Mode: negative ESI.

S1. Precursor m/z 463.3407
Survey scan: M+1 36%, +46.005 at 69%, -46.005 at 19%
123.045	43 "C7H7O2-"
136.052	63
174.956	46
222.849	41
242.940	46
291.776	43
329.809	42
333.217	40
337.813	46
357.263	52 "C20H37O5- (loss of C8H10)"
417.337	88 "C27H45O3- (loss of CH2O2)"
419.351	999 "C27H47O3- (loss of CO2)"
463.340	48 "precursor"
Result: Composition C28H47O5-; not identified further. Class: Prenol lipids. Elutes at 2.6 min. CE 35.

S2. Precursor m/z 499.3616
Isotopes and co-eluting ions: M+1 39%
105.918	157
125.096	744 "C8H13O-"
187.096	657 "C9H15O4-"
243.122	269 "C12H19O5-"
255.232	999 "C16H31O2-"
261.133	188 "C12H21O6-"
301.137	151
360.275	164
499.361	933 "precursor"
Result: Composition C28H51O7-; not identified further. Elutes at 2.6 min. CE 35.

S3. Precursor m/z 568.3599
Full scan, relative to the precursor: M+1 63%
76.984	87
163.874	70
227.217	82
269.864	82
282.993	96
283.263	999 "C18H35O2-"
299.024	206
300.026	177
343.845	83
420.938	77
478.334	83
508.339	688 "C25H51NO7P- (loss of C2H4O2)"
522.405	249
Result: Fragments are those of a lysophosphatidylcholine. Mass fits LPC 18:0, C26H54NO7P, as [M+HCOO]-. Elutes at 2.8 min. CE 35.

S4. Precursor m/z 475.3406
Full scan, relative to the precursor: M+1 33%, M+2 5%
136.053	25
137.060	50 "C8H9O2-"
165.055	500 "C9H9O3-"
181.050	31 "C9H9O4-"
209.044	115 "C10H9O5-"
221.866	30
254.915	21
429.337	42 "C28H45O3- (loss of CH2O2)"
475.340	999 "precursor"
Result: Composition C29H47O5-; not identified further. Elutes at 2.8 min. CE 35.

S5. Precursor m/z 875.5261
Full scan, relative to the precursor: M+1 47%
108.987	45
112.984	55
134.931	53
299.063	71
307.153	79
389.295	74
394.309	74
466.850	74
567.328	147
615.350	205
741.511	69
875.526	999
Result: Not annotated. Elutes at 2.8 min. CE 35.

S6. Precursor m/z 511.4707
116.050	133
255.232	999 "C16H31O2-"
273.102	360
315.061	45
333.072	112
465.168	73
Result: Composition C32H63O4-; not identified further. Elutes at 2.8 min. CE 35.

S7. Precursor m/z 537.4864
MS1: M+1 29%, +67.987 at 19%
71.093	43
105.013	43
112.985	61
122.972	51
208.905	47
246.950	46
255.232	601 "C16H31O2-"
281.247	999 "C18H33O2-"
311.741	53
317.058	45
359.096	81
431.260	51
438.898	46
491.193	93
492.422	59
494.584	45
Result: Composition C34H65O4-; not identified further. Class: Fatty Acyls. Elutes at 2.9 min. CE 35.

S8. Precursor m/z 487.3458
148.910	161
149.060	793 "C9H9O2-"
160.973	164
177.055	728 "C10H9O3-"
218.027	163
359.292	193 "C24H39O2- (loss of C6H8O3)"
400.333	421
415.356	374 "C28H47O2- (loss of C2O3)"
443.350	298 "C29H47O3- (loss of CO2)"
487.341	999 "precursor"
Result: Ion C30H47O5-, likely [M-H]- of C30H48O5; structure open. Class: Prenol lipids. Elutes at 2.9 min. CE 35.

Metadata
Source: Homo sapiens
Acquired on: Obitrap ID-X Tribrid
Material: tibial bone
Decomposition stage: Skeletonised
Time: 834 days post-mortem
Method: HILIC, negative ESI, metabolomics
Clinical group: deceased body donor
Dataset: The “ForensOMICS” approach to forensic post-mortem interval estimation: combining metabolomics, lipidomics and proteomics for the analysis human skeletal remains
